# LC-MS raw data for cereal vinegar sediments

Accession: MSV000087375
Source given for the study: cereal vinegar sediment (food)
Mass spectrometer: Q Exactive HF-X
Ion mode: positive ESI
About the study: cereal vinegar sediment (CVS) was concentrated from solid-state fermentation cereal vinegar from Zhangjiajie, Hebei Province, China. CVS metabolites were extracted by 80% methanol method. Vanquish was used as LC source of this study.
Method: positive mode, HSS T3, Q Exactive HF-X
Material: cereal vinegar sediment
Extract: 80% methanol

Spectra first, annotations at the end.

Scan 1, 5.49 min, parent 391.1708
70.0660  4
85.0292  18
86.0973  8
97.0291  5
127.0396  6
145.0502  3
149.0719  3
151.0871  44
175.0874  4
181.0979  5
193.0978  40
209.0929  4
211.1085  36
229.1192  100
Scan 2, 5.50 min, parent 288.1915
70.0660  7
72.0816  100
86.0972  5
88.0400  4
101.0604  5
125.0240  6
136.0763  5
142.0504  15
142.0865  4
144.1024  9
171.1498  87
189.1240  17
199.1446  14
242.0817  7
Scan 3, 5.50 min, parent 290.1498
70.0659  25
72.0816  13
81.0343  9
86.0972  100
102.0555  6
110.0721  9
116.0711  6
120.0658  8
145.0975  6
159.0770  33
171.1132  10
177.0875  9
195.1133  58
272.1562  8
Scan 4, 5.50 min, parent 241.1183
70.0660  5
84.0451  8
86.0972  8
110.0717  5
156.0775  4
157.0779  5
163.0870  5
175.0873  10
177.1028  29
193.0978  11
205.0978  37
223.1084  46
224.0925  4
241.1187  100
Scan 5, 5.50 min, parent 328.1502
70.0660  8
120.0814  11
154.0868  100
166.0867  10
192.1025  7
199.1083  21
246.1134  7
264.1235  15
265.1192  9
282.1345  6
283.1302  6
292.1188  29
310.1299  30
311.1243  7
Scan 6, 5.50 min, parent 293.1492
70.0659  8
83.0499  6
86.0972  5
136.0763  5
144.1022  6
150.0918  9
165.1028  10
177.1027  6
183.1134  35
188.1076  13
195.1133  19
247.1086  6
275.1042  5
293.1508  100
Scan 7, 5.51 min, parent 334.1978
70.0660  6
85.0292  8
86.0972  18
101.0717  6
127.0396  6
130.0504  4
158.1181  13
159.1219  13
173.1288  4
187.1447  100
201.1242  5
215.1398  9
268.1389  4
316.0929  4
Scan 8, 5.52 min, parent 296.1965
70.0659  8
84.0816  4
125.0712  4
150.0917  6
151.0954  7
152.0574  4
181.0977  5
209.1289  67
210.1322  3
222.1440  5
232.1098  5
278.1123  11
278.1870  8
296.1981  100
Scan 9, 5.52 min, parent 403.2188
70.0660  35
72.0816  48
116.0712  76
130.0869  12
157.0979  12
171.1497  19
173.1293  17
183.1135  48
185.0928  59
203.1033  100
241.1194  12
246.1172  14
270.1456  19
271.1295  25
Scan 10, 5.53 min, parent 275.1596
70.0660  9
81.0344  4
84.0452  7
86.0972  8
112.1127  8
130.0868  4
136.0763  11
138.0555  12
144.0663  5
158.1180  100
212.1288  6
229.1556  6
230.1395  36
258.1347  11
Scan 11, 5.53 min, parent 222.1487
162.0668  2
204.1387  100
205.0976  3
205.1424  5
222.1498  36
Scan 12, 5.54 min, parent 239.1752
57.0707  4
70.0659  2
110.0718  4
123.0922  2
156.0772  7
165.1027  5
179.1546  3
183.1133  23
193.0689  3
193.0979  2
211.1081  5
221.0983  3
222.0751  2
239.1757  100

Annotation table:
1 (391.1708): Ion C16H27N2O9+, likely [M+H]+ of C16H26N2O9; structure open. Confidence 0.96.
Fragment ions: m/z 229.1192 C10H17N2O4+ (loss of C6H10O5) | m/z 211.1085 C10H15N2O3+ (loss of C6H12O6) | m/z 193.0978 C10H13N2O2+ (loss of C6H14O7) | m/z 181.0979 C9H13N2O2+ | m/z 151.0871 C8H11N2O+ | m/z 127.0396 C6H7O3+ | m/z 97.0291 C5H5O2+ | m/z 86.0973 C5H12N+ | m/z 85.0292 C4H5O2+ | m/z 70.0660 C4H8N+
2 (288.1915): Ion C13H26N3O4+, likely [M+H]+ of C13H25N3O4; structure open.
Fragment ions: m/z 199.1446 C10H19N2O2+ (loss of C3H7NO2) | m/z 189.1240 C8H17N2O3+ (loss of C5H9NO) | m/z 171.1498 C9H19N2O+ (loss of C4H7NO3) | m/z 144.1024 C7H14NO2+ (loss of C6H12N2O2) | m/z 142.0504 C6H8NO3+ (loss of C7H18N2O) | m/z 136.0763 C8H10NO+ (loss of C5H16N2O3) | m/z 125.0240 C6H5O3+ (loss of C7H21N3O) | m/z 101.0604 C5H9O2+ (loss of C8H17N3O2) | m/z 86.0972 C5H12N+ | m/z 72.0816 C4H10N+ | m/z 70.0660 C4H8N+
3 (290.1498): Ion C15H20N3O3+, likely [M+H]+ of C15H19N3O3; structure open. Confidence 0.85.
Fragment ions: m/z 195.1133 C10H15N2O2+ (loss of C5H5NO) | m/z 171.1132 C8H15N2O2+ (loss of C7H5NO) | m/z 159.0770 C6H11N2O3+ (loss of C9H9N) | m/z 145.0975 C6H13N2O2+ (loss of C9H7NO) | m/z 120.0658 C4H10NO3+ (loss of C11H10N2) | m/z 116.0711 C5H10NO2+ (loss of C10H10N2O) | m/z 110.0721 C5H8N3+ (loss of C10H12O3) | m/z 102.0555 C4H8NO2+ (loss of C11H12N2O) | m/z 86.0972 C5H12N+ | m/z 81.0343 C5H5O+ | m/z 72.0816 C4H10N+ | m/z 70.0659 C4H8N+
4 (241.1183): Ion formula C11H17N2O4+; adduct and structure open. Confidence 1.00.
Fragment ions: m/z 241.1187 C11H17N2O4+ (precursor) | m/z 224.0925 C11H14NO4+ (loss of NH3) | m/z 223.1084 C11H15N2O3+ (loss of H2O) | m/z 205.0978 C11H13N2O2+ (loss of 2 H2O) | m/z 193.0978 C10H13N2O2+ (loss of CH4O2) | m/z 177.1028 C10H13N2O+ (loss of CH2O2 + H2O) | m/z 175.0873 C10H11N2O+ (loss of CH6O3) | m/z 163.0870 C9H11N2O+ (loss of C2H6O3) | m/z 86.0972 C5H12N+ (loss of C6H5NO4) | m/z 84.0451 C4H6NO+ (loss of C7H11NO3) | m/z 70.0660 C4H8N+ (loss of C7H9NO4)
5 (328.1502): Ion C14H22N3O6+, likely [M+H]+ of C14H21N3O6; structure open. Confidence 0.79.
Fragment ions: m/z 311.1243 C14H19N2O6+ (loss of NH3) | m/z 283.1302 C13H19N2O5+ (loss of CH3NO) | m/z 265.1192 C13H17N2O4+ (loss of CH5NO2) | m/z 199.1083 C9H15N2O3+ (loss of C5H7NO3) | m/z 192.1025 C11H14NO2+ (loss of C3H8N2O4) | m/z 166.0867 C9H12NO2+ (loss of C5H10N2O4) | m/z 154.0868 C8H12NO2+ (loss of C6H10N2O4) | m/z 120.0814 C8H10N+ | m/z 70.0660 C4H8N+
6 (293.1492): Best ion formula, uncertain: C15H21N2O4+. Confidence 0.72.
Fragment ions: m/z 293.1508 C15H21N2O4+ (precursor) | m/z 247.1086 C13H15N2O3+ (loss of C2H6O) | m/z 195.1133 C10H15N2O2+ (loss of C5H6O2) | m/z 188.1076 C12H14NO+ (loss of C3H7NO3) | m/z 183.1134 C9H15N2O2+ (loss of C6H6O2) | m/z 177.1027 C10H13N2O+ (loss of C5H8O3) | m/z 165.1028 C9H13N2O+ (loss of C6H8O3) | m/z 150.0918 C9H12NO+ (loss of C6H9NO3) | m/z 144.1022 C7H14NO2+ (loss of C8H7NO2) | m/z 136.0763 C8H10NO+ (loss of C7H11NO3) | m/z 86.0972 C5H12N+ | m/z 83.0499 C5H7O+ | m/z 70.0659 C4H8N+
7 (334.1978): Ion C14H28N3O6+, likely [M+H]+ of C14H27N3O6; structure open. Confidence 1.00.
Fragment ions: m/z 215.1398 C10H19N2O3+ (loss of C4H9NO3) | m/z 201.1242 C9H17N2O3+ (loss of C5H11NO3) | m/z 187.1447 C9H19N2O2+ (loss of C5H9NO4) | m/z 158.1181 C8H16NO2+ (loss of C6H12N2O4) | m/z 127.0396 C6H7O3+ | m/z 101.0717 C4H9N2O+ | m/z 86.0972 C5H12N+ | m/z 85.0292 C4H5O2+ | m/z 70.0660 C4H8N+
8 (296.1965): Formula only (level 4): C15H25N3O3, [M+H]+.
Fragment ions: m/z 296.1981 C15H26N3O3+ (precursor) | m/z 278.1870 C15H24N3O2+ (loss of H2O) | m/z 209.1289 C11H17N2O2+ (loss of C4H9NO) | m/z 181.0977 C9H13N2O2+ (loss of C6H13NO) | m/z 150.0917 C9H12NO+ (loss of C6H14N2O2) | m/z 125.0712 C6H9N2O+ (loss of C9H17NO2) | m/z 84.0816 C5H10N+ | m/z 70.0659 C4H8N+
9 (403.2188): Ion C17H31N4O7+, likely [M+H]+ of C17H30N4O7; structure open. Likely class: Polypeptides.
Fragment ions: m/z 271.1295 C12H19N2O5+ (loss of C5H12N2O2) | m/z 270.1456 C12H20N3O4+ (loss of C5H11NO3) | m/z 241.1194 C11H17N2O4+ (loss of C6H14N2O3) | m/z 203.1033 C8H15N2O4+ | m/z 185.0928 C8H13N2O3+ | m/z 183.1135 C9H15N2O2+ | m/z 173.1293 C8H17N2O2+ | m/z 171.1497 C9H19N2O+ | m/z 157.0979 C7H13N2O2+ | m/z 130.0869 C6H12NO2+ | m/z 116.0712 C5H10NO2+ | m/z 72.0816 C4H10N+ | m/z 70.0660 C4H8N+
10 (275.1596): Ion formula C12H23N2O5+; adduct and structure open. Confidence 1.00.
Fragment ions: m/z 258.1347 C12H20NO5+ (loss of NH3) | m/z 230.1395 C11H20NO4+ (loss of CH3NO) | m/z 229.1556 C11H21N2O3+ (loss of CH2O2) | m/z 212.1288 C11H18NO3+ (loss of CH5NO2) | m/z 158.1180 C8H16NO2+ (loss of C4H7NO3) | m/z 144.0663 C6H10NO3+ (loss of C6H13NO2) | m/z 138.0555 C7H8NO2+ (loss of C5H15NO3) | m/z 136.0763 C8H10NO+ (loss of C4H13NO4) | m/z 130.0868 C6H12NO2+ (loss of C6H11NO3) | m/z 112.1127 C7H14N+ (loss of C5H9NO5) | m/z 86.0972 C5H12N+ (loss of C7H11NO5) | m/z 84.0452 C4H6NO+ (loss of C8H17NO4) | m/z 81.0344 C5H5O+ (loss of C7H18N2O4) | m/z 70.0660 C4H8N+
11 (222.1487): Ion formula C13H20NO2+; adduct and structure open.
Fragment ions: m/z 222.1498 C13H20NO2+ (precursor) | m/z 204.1387 C13H18NO+ (loss of H2O)
12 (239.1752): Ion formula C13H23N2O2+; adduct and structure open. This ion alone may not settle the call.
Fragment ions: m/z 239.1757 C13H23N2O2+ (precursor) | m/z 183.1133 C9H15N2O2+ (loss of C4H8) | m/z 179.1546 C11H19N2+ (loss of C2H4O2) | m/z 165.1027 C9H13N2O+ (loss of C4H10O) | m/z 123.0922 C7H11N2+ (loss of C6H12O2) | m/z 70.0659 C4H8N+ (loss of C9H15NO2) | m/z 57.0707 C4H9+ (loss of C9H14N2O2)
